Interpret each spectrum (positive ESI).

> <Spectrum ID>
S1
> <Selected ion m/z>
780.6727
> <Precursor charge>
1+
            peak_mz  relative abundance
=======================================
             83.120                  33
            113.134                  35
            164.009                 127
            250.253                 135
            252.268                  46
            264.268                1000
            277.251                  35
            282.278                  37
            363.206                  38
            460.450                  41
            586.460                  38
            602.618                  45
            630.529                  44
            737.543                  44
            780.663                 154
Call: Fragment formulas: 264.268 C18H34N+, 250.253 C17H32N+. Likely formula C47H91NO8 ([M+H-H2O]+, ion C47H90NO7+).

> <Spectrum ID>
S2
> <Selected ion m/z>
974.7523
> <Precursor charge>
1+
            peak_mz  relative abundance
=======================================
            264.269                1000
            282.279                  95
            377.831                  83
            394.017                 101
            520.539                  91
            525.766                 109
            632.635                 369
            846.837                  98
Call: Fragments: 632.635 C42H82NO2+, 282.279 C18H36NO+, 264.269 C18H34N+. Likely formula C54H103NO13 ([M+H]+, ion C54H104NO13+).

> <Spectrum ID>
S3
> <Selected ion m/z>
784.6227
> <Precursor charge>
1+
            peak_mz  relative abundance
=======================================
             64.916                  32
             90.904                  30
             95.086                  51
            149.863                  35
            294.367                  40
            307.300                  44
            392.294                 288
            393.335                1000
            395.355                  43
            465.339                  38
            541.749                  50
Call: Fragments: 393.335 C25H45O3+, 307.300 C21H39O+, 95.086 C7H11+. Ion formula C45H87NO7P+; adduct and structure open.

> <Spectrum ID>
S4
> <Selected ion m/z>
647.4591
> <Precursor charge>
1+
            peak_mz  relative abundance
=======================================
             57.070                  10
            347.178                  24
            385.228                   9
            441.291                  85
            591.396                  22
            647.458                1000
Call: Likely formula C42H63O3P ([M+H]+, ion C42H64O3P+).
Ranked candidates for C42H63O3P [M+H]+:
  0.44 Irgafos 168, CC(C)(C)c1ccc(OP(Oc2ccc(C(C)(C)C)cc2C(C)(C)C)Oc2ccc(C(C)(C)C)cc2C(C)(C)C)c(C(C)(C)C)c1
  0.03 tris(3,5-ditert-butylphenyl) phosphite, CC(C)(C)c1cc(OP(Oc2cc(C(C)(C)C)cc(C(C)(C)C)c2)Oc2cc(C(C)(C)C)cc(C(C)(C)C)c2)cc(C(C)(C)C)c1
  0.53 other

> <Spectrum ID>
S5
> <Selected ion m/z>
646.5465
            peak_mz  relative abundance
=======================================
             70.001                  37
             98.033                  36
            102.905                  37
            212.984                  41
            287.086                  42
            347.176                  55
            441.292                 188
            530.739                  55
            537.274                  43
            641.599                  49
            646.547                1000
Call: Not annotated.

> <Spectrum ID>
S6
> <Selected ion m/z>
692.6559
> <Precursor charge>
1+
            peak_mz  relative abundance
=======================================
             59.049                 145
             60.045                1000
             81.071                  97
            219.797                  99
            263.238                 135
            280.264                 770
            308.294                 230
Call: Fragment formulas: 308.294 C20H38NO+, 280.264 C18H34NO+, 263.238 C18H31O+, 81.071 C6H9+, 60.045 C2H6NO+, 59.049 C3H7O+. Best ion formula, uncertain: C44H86NO4+.

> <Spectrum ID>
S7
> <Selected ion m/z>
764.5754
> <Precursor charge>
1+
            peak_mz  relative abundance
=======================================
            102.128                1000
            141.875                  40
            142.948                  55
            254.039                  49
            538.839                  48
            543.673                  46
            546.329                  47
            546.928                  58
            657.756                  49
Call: Unassigned.

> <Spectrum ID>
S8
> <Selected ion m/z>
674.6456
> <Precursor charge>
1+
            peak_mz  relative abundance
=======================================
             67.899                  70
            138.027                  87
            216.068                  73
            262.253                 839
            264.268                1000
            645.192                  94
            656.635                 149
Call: Main product ions: 656.635 C44H82NO2+, 264.268 C18H34N+, 262.253 C18H32N+. Best ion formula, uncertain: C44H84NO3+.

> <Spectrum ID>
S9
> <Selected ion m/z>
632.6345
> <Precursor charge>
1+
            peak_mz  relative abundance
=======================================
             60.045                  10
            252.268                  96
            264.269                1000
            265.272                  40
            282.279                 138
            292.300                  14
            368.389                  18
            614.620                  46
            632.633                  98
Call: Main product ions: 282.279 C18H36NO+, 264.269 C18H34N+, 252.268 C17H34N+. Ion formula C42H82NO2+; adduct and structure open.

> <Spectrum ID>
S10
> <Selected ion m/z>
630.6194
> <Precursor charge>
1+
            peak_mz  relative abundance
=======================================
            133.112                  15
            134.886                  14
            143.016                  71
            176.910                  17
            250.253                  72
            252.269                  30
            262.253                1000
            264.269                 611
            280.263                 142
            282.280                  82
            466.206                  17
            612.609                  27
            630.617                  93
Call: Fragment formulas: 264.269 C18H34N+, 262.253 C18H32N+. Lipid: Cer 42:2;O2 (C42H81NO3, [M+H-H2O]+).

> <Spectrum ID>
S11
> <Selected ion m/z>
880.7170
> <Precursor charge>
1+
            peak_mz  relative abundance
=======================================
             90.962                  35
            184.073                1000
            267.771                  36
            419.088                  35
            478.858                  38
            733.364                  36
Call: ether phosphatidylcholine; PC O-44:4; C52H98NO7P; [M+H]+. Only the total of carbons and double bonds is known.

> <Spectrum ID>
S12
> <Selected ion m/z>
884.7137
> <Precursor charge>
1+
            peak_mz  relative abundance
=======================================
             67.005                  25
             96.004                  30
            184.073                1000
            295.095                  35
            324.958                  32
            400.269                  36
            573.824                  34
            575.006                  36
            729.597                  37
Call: Level 4: C51H99NO8P+.

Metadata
Source: Homo sapiens
Instrument: Thermo Q Exactive Orbitrap
Preparation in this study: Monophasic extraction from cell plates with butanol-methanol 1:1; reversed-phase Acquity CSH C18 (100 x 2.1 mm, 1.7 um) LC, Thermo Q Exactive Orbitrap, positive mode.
Run details: genotype: THEM6 knockout 2 (CRISPR); strain: 22Rv1; material: prostate cancer cells; extract: butanol-methanol 1:1; chromatography: Reversed phase; Acquity CSH C18 (100 x 2.1mm, 1.7um)
Study: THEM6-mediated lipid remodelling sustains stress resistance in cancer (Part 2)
